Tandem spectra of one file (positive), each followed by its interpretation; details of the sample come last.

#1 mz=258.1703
high [> 20 %]: 156.1022 [C8H14NO2+]; 158.1178 [C8H16NO2+]; 223.1696; 128.0707 [C6H10NO2+] | mid [5–20 %]: 241.1800; 112.1122 [C7H14N+]; 205.1590; 163.1484 [C12H19+]; 84.0810 [C5H10N+]; 241.1004 | low [≤ 5 %]: 147.1169 [C11H15+]; 95.0857 [C7H11+]; 202.1078 [C9H16NO4+]; 187.1486
Result: Ion C13H24NO4+, likely [M+H]+ of C13H23NO4; structure open. Retention 573 s.
Ranked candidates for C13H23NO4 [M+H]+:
  1-O-tert-butyl 3-O-ethyl piperidine-1,3-dicarboxylate, CCOC(=O)C1CCCN(C(=O)OC(C)(C)C)C1, p=0.36
  1-O-tert-butyl 2-O-ethyl piperidine-1,2-dicarboxylate, CCOC(=O)C1CCCCN1C(=O)OC(C)(C)C, p=0.04
  none of these, p=0.60

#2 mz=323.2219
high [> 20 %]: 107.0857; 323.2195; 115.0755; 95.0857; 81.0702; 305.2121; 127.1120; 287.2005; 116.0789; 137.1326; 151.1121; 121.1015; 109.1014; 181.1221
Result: No confident match or formula. Retention 574 s.

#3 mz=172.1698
high [> 20 %]: 172.1698 [C10H22NO+ (precursor)]; 109.1013 [C8H13+] | mid [5–20 %]: 155.1068 | low [≤ 5 %]: 101.1154; 154.1226; 100.1120 [C6H14N+]; 119.0855; 130.9664; 148.9776; 137.0961; 95.0854 [C7H11+]; 111.0807; 81.0701 [C6H9+]; 143.1502
Result: The ion is C10H22NO+. Retention 574 s.

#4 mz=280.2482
high [> 20 %]: 151.0967 [C6H15O4+]; 89.0599 | mid [5–20 %]: 133.0861; 263.2225 [C14H31O4+] | low [≤ 5 %]: 107.0705 [C4H11O3+]; 238.1311; 262.1903; 263.1644
Result: Ion C14H34NO4+, likely [M+NH4]+ of C14H30O4; structure open. Likely class: Organooxygen compounds. Retention 577 s.
Ranked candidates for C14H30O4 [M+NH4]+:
  2-[2-(2-octoxyethoxy)ethoxy]ethanol, CCCCCCCCOCCOCCOCCO, p=0.43
  none of these, p=0.57

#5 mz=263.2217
high [> 20 %]: 89.0598; 109.1013 [C8H13+]; 151.0966 [C6H15O4+]; 121.1013 [C9H13+] | mid [5–20 %]: 133.0861; 245.1904; 95.0856 [C7H11+]; 93.0700 [C7H9+]; 187.1122; 107.0856 [C8H11+]; 175.0577; 81.0701 [C6H9+]; 245.1552; 189.0732
Result: Ion C14H31O4+, likely [M+H]+ of C14H30O4; structure open. Retention 577 s.
Ranked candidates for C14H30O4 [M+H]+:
  2-[2-(2-octoxyethoxy)ethoxy]ethanol, CCCCCCCCOCCOCCOCCO, p=0.20
  none of these, p=0.80

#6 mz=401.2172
high [> 20 %]: 201.1122 [C10H17O4+]; 111.0441 [C6H7O2+]; 129.0547 [C6H9O3+]; 147.0653 [C6H11O4+]; 101.0598 [C5H9O2+]; 183.1017 [C10H15O3+] | mid [5–20 %]: 83.0493 [C5H7O+]; 255.1593 [C14H23O4+]; 401.2190 [C20H33O8+ (precursor)] | low [≤ 5 %]: 329.1597 [C16H25O7+]; 311.1479
Result: The ion is C20H33O8+. Likely class: Carboxylic acids and derivatives. Retention 578 s.

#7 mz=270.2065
high [> 20 %]: 253.1802 [C15H25O3+]; 119.0857 [C9H11+]; 235.1696 [C15H23O2+]; 195.1381 [C12H19O2+]; 158.1906 [C10H24N+]; 113.0598 [C6H9O2+]; 135.1017 [C6H15O3+]; 123.1170 [C9H15+]; 109.1014 [C8H13+]; 217.1592 [C15H21O+]; 95.0856 [C7H11+]; 229.2722 | mid [5–20 %]: 207.1743 [C14H23O+]; 149.1327 [C11H17+]
Result: The ion is C15H28NO3+. Retention 580 s.

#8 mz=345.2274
high [> 20 %]: 111.0442 [C6H7O2+]; 101.0598 [C5H9O2+]; 129.0547 [C6H9O3+]; 181.1590 [C12H21O+]; 163.1482 [C12H19+]; 147.0654 [C6H11O4+]; 199.1695 [C12H23O2+]; 95.0857 [C7H11+]; 121.1014 [C9H13+]; 81.0702 [C6H9+]; 83.0494 [C5H7O+] | mid [5–20 %]: 107.0858 [C8H11+]; 93.0700 [C7H9+]; 83.0858 [C6H11+]
Result: Ion C18H33O6+, likely [M+H]+ of C18H32O6; structure open. Retention 580 s.
Ranked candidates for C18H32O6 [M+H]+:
  O=C(O)CCCCCCCCCCCOC(=O)CCCCC(=O)O (in silico), p=0.12
  none of these, p=0.88

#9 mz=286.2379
high [> 20 %]: 142.1228; 127.1119 [C8H15O+]; 158.1178 [C8H16NO2+]; 95.0857 [C7H11+]; 159.1018 [C8H15O3+]; 125.0962 [C8H13O+]; 141.0912 [C8H13O2+]; 97.1013 [C7H13+] | mid [5–20 %]: 251.2009 [C16H27O2+]; 269.2112 [C16H29O3+]; 109.1013 [C8H13+]; 83.0858 [C6H11+]; 160.1334 [C8H18NO2+]; 81.0701 [C6H9+]
Result: The ion is C16H32NO3+. Retention 584 s.

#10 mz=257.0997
high [> 20 %]: 240.0968 [C16H16S+•]; 257.0991 [C16H17OS+ (precursor)] | mid [5–20 %]: 225.0733 [C15H13S+] | low [≤ 5 %]: 239.1432; 215.1432
Result: Ion C16H17OS+, likely [M+H]+ of C16H16OS; structure open. Retention 584 s.
Ranked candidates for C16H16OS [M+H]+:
  3-ethyl-8-methyl-6H-benzo[c]thiochromene 5-oxide, CCc1ccc2c(c1)S(=O)Cc1cc(C)ccc1-2, p=0.04
  2,9,9-trimethylthioxanthene 10-oxide, Cc1ccc2c(c1)C(C)(C)c1ccccc1S2=O, p=0.03
  CCc1ccc2c(c1)S(=O)c1cc(CC)ccc1-2 (in silico), p=0.03
  none of these, p=0.90

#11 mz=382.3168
high [> 20 %]: 173.1538 [C10H21O2+]; 115.1118 [C7H15O+]; 117.0911 [C6H13O2+]; 382.3112; 365.2903 [C19H41O6+] | mid [5–20 %]: 95.0856 [C7H11+]; 149.0599; 155.1069 [C9H15O2+]; 175.1332 [C9H19O3+]; 101.0962 [C6H13O+]; 231.1957; 97.1013 [C7H13+] | low [≤ 5 %]: 109.1012 [C8H13+]; 157.0775
Result: Ion C19H44NO6+, likely [M+NH4]+ of C19H40O6; structure open. Likely class: Organooxygen compounds. Retention 585 s.
Ranked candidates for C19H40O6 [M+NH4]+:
  5,8,11,14-tetramethyl-4,7,10,13,16-pentaoxaicosan-2-ol, CCCCOCC(C)OCC(C)OCC(C)OCC(C)OCC(C)O, p=0.47
  CCCCOC(C)COC(C)COC(C)COC(C)COC(C)CO, p=0.11
  CC(C)COC(C)COC(C)COC(C)COC(C)COC(C)CO, p=0.09
  none of these, p=0.33

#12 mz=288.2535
high [> 20 %]: 106.0863 [C4H12NO2+]; 88.0758 [C4H10NO+]; 227.2006 [C14H27O2+] | mid [5–20 %]: 288.2509 [C16H34NO3+ (precursor)] | low [≤ 5 %]: 270.2428; 95.0856; 109.1013
Result: [M+H]+ of C16H33NO3: Lauryl diethanolamide, CCCCCCCCCCCC(=O)N(CCO)CCO, or an isomer much like it. Likely class: Fatty Acyls. Retention 586 s.

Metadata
Mass spectrometer: Q Exactive
Run type: blank
Dataset: Moorea2021 Diel PearlJam Recharge
